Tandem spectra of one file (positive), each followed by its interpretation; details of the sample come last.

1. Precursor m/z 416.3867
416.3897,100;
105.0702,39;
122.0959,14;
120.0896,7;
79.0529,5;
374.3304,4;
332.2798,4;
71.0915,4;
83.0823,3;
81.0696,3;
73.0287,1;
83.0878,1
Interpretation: Likely formula C28H49NO ([M+H]+, ion C28H50NO+). Confidence 0.94. RT 10.2 min.
Candidates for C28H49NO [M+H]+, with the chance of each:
  17% CCCCCCCCCCCCCCCCCCCC(=O)NCCc1ccccc1 (in silico)
  83% not listed
Assigned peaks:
  416.3897: C28H50NO+ (precursor)
  122.0959: C8H12N+
  105.0702: C8H9+
  81.0696: C6H9+
  79.0529: C6H7+

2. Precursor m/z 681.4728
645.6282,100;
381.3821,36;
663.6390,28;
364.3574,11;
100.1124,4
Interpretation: Unknown. RT 10.2 min.

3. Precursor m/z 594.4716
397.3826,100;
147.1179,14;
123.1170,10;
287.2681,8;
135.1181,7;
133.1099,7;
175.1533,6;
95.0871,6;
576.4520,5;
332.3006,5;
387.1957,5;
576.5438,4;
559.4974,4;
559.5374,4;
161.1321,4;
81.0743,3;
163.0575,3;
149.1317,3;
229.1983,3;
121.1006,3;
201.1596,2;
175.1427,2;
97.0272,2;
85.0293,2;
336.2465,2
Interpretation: Likely formula C35H60O6 ([M+NH4]+, ion C35H64NO6+). Class: Steroids and steroid derivatives. Confidence 0.90. RT 10.2 min.
Candidates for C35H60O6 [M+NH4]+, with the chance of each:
  34% Daucosterol, CCC(CCC(C)C1CCC2C3CC=C4CC(OC5OC(CO)C(O)C(O)C5O)CCC4(C)C3CCC12C)C(C)C
  66% not listed
Assigned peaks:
  397.3826: C29H49+
  147.1179: C11H15+
  135.1181: C10H15+
  123.1170: C9H15+
  95.0871: C7H11+

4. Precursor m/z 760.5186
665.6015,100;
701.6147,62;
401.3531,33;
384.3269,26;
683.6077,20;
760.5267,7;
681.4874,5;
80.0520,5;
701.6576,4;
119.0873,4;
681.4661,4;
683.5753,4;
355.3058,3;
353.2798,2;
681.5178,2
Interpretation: Not annotated. RT 10.2 min.

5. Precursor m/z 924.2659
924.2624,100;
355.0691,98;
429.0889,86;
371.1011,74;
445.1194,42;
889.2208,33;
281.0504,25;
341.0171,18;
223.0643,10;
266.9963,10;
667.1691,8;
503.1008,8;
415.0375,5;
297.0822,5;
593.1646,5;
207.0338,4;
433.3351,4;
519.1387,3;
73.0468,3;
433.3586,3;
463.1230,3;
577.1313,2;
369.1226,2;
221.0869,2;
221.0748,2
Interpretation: No confident match or formula. RT 10.4 min.

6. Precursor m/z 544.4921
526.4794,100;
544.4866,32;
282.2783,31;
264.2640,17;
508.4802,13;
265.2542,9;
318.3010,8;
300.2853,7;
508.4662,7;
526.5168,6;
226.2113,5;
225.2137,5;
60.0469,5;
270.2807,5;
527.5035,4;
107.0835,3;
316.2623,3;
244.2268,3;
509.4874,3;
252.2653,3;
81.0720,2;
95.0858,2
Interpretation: Ion formula C32H66NO5+; adduct and structure open. This ion alone may not settle the call. Confidence 0.94. RT 10.4 min.
Assigned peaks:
  526.4794: C32H64NO4+ (loss of H2O)
  318.3010: C18H40NO3+
  282.2783: C18H36NO+
  270.2807: C17H36NO+
  265.2542: C18H33O+

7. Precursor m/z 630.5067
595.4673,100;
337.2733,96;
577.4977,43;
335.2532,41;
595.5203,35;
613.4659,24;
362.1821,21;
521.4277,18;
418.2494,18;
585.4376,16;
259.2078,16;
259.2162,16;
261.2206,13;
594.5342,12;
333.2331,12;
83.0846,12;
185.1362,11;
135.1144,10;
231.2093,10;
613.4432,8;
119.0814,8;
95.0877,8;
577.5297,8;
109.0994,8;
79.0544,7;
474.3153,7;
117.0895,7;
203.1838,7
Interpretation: Likely formula C39H64O5 ([M+NH4]+, ion C39H68NO5+). Class: Glycerolipids. Confidence 0.98. RT 10.4 min.
Assigned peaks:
  595.4673: C39H63O4+ (loss of H2O + NH3)
  337.2733: C21H37O3+
  261.2206: C18H29O+
  259.2078: C18H27O+
  231.2093: C17H27+
  117.0895: C6H13O2+
  109.0994: C8H13+
  83.0846: C6H11+
  79.0544: C6H7+

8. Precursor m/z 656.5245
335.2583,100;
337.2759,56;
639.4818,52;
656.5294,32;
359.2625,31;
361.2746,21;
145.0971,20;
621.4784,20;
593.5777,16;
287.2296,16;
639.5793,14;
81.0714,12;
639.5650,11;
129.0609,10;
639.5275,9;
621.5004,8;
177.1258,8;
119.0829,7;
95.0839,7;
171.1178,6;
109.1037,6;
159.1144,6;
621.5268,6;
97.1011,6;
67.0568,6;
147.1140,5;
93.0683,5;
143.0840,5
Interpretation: Ion formula C41H70NO5+; adduct and structure open. Class: Glycerolipids. Confidence 0.96. RT 10.5 min.
Assigned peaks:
  656.5294: C41H70NO5+ (precursor)
  361.2746: C23H37O3+
  337.2759: C21H37O3+
  335.2583: C21H35O3+
  177.1258: C12H17O+
  171.1178: C13H15+
  143.0840: C11H11+
  97.1011: C7H13+
  95.0839: C7H11+
  93.0683: C7H9+
  81.0714: C6H9+

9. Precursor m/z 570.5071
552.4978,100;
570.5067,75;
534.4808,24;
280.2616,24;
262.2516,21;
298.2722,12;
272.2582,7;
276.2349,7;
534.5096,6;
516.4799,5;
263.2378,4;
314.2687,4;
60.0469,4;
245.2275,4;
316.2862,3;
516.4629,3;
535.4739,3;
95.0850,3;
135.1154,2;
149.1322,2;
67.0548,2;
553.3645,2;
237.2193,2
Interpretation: Ion formula C34H68NO5+; adduct and structure open. Class: Sphingolipids. Confidence 1.00. RT 10.6 min.
Assigned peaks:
  570.5067: C34H68NO5+ (precursor)
  552.4978: C34H66NO4+ (loss of H2O)
  516.4799: C34H62NO2+ (loss of 3 H2O)
  298.2722: C18H36NO2+
  280.2616: C18H34NO+
  276.2349: C18H30NO+
  272.2582: C16H34NO2+
  263.2378: C18H31O+
  262.2516: C18H32N+

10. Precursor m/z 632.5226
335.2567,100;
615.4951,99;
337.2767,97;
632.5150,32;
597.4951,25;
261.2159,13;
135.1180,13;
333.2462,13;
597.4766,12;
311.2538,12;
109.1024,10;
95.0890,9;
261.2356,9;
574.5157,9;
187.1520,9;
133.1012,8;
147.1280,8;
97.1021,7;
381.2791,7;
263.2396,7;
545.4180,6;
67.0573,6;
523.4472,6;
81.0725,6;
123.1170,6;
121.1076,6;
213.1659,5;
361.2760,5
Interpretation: Ion formula C39H70NO5+; adduct and structure open. Class: Glycerolipids. Confidence 1.00. RT 10.7 min.
Assigned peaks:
  615.4951: C39H67O5+ (loss of NH3)
  574.5157: C37H68NO3+ (loss of C2H2O2)
  545.4180: C34H57O5+ (loss of C5H13N)
  523.4472: C36H59O2+
  361.2760: C23H37O3+
  335.2567: C21H35O3+
  263.2396: C18H31O+
  213.1659: C16H21+
  135.1180: C10H15+
  133.1012: C10H13+
  123.1170: C9H15+
  109.1024: C8H13+
  97.1021: C7H13+

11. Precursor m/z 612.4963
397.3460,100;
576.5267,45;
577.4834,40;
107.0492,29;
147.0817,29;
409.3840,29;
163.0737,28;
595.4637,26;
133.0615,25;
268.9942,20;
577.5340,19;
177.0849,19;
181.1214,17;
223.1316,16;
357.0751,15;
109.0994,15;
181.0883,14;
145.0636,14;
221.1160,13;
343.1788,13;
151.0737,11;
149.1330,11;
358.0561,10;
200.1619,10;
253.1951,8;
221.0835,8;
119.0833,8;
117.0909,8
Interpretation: No confident match or formula. RT 10.8 min.

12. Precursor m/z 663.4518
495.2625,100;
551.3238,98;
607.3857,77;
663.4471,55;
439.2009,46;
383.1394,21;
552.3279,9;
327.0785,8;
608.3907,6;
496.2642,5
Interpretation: Ion formula C42H64O4P+; adduct and structure open. Class: Organic phosphoric acids and derivatives. Confidence 0.95. RT 10.9 min.
Assigned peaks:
  663.4471: C42H64O4P+ (precursor)
  607.3857: C38H56O4P+ (loss of C4H8)
  551.3238: C34H48O4P+
  495.2625: C30H40O4P+
  439.2009: C26H32O4P+
  383.1394: C22H24O4P+

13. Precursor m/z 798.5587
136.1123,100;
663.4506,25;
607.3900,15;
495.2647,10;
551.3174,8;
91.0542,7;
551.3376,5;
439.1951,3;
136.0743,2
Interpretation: No annotation. RT 10.9 min.

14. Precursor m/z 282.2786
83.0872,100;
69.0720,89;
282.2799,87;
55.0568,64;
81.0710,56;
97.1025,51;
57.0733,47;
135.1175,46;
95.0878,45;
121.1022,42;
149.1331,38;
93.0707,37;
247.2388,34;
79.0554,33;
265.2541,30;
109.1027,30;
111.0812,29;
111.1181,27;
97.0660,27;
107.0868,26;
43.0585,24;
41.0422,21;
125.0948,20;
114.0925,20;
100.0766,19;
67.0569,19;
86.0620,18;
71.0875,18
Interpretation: Ion formula C18H36NO+; adduct and structure open. Possibly formed in the source. Confidence 0.99. RT 11.0 min.
Assigned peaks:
  282.2799: C18H36NO+ (precursor)
  265.2541: C18H33O+ (loss of NH3)
  149.1331: C11H17+
  135.1175: C10H15+
  125.0948: C8H13O+
  121.1022: C9H13+
  114.0925: C6H12NO+
  111.1181: C8H15+
  111.0812: C7H11O+
  109.1027: C8H13+
  107.0868: C8H11+
  100.0766: C5H10NO+
  97.1025: C7H13+
  97.0660: C6H9O+
  93.0707: C7H9+
  83.0872: C6H11+
  81.0710: C6H9+
  79.0554: C6H7+

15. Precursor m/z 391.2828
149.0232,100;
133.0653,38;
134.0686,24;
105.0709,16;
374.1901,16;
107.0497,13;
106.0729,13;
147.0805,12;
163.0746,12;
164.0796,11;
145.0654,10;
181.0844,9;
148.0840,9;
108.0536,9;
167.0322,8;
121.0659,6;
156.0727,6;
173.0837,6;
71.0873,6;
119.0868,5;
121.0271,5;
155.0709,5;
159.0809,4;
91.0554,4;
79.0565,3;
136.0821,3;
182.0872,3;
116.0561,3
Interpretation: Likely formula C24H38O4 ([M+H]+, ion C24H39O4+). Class: Benzene and substituted derivatives. Confidence 0.90. RT 11.1 min.
Assigned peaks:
  181.0844: C10H13O3+
  167.0322: C8H7O4+
  163.0746: C10H11O2+
  159.0809: C11H11O+
  155.0709: C8H11O3+
  149.0232: C8H5O3+
  147.0805: C10H11O+
  145.0654: C10H9O+
  133.0653: C9H9O+
  121.0659: C8H9O+
  121.0271: C7H5O2+
  119.0868: C9H11+
  107.0497: C7H7O+
  105.0709: C8H9+
  71.0873: C5H11+

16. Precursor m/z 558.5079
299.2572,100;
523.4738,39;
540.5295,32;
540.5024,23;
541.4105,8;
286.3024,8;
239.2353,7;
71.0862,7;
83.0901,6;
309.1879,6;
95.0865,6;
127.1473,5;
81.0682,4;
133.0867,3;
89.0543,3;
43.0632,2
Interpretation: Ion formula C33H68NO5+; adduct and structure open. Class: Glycerolipids. Confidence 1.00. RT 11.3 min.
Assigned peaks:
  540.5024: C33H66NO4+ (loss of H2O)
  523.4738: C33H63O4+ (loss of H2O + NH3)
  299.2572: C18H35O3+
  239.2353: C16H31O+
  127.1473: C9H19+
  95.0865: C7H11+
  81.0682: C6H9+
  71.0862: C5H11+

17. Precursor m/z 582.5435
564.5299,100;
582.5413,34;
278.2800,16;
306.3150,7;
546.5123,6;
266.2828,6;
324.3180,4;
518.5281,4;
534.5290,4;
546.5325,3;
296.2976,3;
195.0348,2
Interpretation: Ion formula C36H72NO4+; adduct and structure open. Confidence 1.00. RT 11.4 min.
Assigned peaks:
  582.5413: C36H72NO4+ (precursor)
  564.5299: C36H70NO3+ (loss of H2O)
  306.3150: C21H40N+
  266.2828: C18H36N+

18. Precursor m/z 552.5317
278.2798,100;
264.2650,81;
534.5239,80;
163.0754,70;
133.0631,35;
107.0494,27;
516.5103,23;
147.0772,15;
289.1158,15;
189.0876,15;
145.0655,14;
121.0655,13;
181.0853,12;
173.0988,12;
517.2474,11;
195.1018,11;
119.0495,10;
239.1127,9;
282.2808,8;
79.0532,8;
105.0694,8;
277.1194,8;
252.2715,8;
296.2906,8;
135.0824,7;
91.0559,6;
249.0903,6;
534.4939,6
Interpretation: Head-group and chain ions give ceramide: Cer 18:1;O2/17:0, C35H69NO3, [M+H]+. RT 11.5 min.
Assigned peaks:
  534.5239: C35H68NO2+ (loss of H2O)
  516.5103: C35H66NO+ (loss of 2 H2O)
  282.2808: C18H36NO+
  133.0631: C9H9O+
  121.0655: C8H9O+
  119.0495: C8H7O+
  107.0494: C7H7O+
  105.0694: C8H9+
  91.0559: C7H7+
  79.0532: C6H7+

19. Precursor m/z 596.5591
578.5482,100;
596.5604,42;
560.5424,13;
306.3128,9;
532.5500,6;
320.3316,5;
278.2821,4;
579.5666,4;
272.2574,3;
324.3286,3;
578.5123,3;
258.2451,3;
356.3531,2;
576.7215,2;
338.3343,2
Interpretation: [M+H]+ of Cer 37:1;O3, C37H73NO4. Confidence 0.92. RT 11.6 min.
Assigned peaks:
  596.5604: C37H74NO4+ (precursor)
  578.5482: C37H72NO3+ (loss of H2O)
  560.5424: C37H70NO2+ (loss of 2 H2O)
  532.5500: C36H70NO+ (loss of CH2O2 + H2O)
  320.3316: C22H42N+
  306.3128: C21H40N+

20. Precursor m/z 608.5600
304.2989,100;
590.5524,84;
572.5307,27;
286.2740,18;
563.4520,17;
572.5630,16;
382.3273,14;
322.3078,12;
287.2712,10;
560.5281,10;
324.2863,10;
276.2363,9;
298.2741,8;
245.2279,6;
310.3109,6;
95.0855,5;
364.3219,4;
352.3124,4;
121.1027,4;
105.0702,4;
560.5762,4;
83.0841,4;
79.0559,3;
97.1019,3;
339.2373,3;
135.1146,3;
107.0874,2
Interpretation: Ion formula C38H74NO4+; adduct and structure open. Confidence 1.00. RT 11.7 min.
Assigned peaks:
  590.5524: C38H72NO3+ (loss of H2O)
  364.3219: C23H42NO2+
  324.2863: C20H38NO2+
  322.3078: C21H40NO+
  310.3109: C20H40NO+
  304.2989: C21H38N+
  298.2741: C18H36NO2+
  287.2712: C21H35+
  286.2740: C17H36NO2+
  245.2279: C18H29+
  121.1027: C9H13+
  95.0855: C7H11+

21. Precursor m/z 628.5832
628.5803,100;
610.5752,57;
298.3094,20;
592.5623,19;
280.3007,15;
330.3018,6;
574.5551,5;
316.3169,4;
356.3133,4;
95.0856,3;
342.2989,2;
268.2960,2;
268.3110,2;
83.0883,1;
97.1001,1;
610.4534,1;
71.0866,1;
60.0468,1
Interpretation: [M+H]+ of Cer 38:0;O4, C38H77NO5. Confidence 0.95. RT 11.7 min.
Assigned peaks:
  628.5803: C38H78NO5+ (precursor)
  610.5752: C38H76NO4+ (loss of H2O)
  592.5623: C38H74NO3+ (loss of 2 H2O)
  574.5551: C38H72NO2+ (loss of 3 H2O)
  356.3133: C21H42NO3+
  342.2989: C20H40NO3+
  330.3018: C19H40NO3+
  298.3094: C19H40NO+
  280.3007: C19H38N+
  95.0856: C7H11+

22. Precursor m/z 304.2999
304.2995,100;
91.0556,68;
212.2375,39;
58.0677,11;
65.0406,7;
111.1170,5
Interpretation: Ion formula C21H38N+; adduct and structure open. Class: Benzene and substituted derivatives. Possibly formed in the source. Confidence 1.00. RT 11.9 min.
Assigned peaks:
  304.2995: C21H38N+ (precursor)
  212.2375: C14H30N+ (loss of C7H8)
  111.1170: C8H15+
  91.0556: C7H7+

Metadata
Source given for the study: unidentified soil organisms
MS platform: TripleTOF 5600
Material: soil
Method: positive mode, TripleTOF 5600
Data set: Nitrogen deposition soil samples
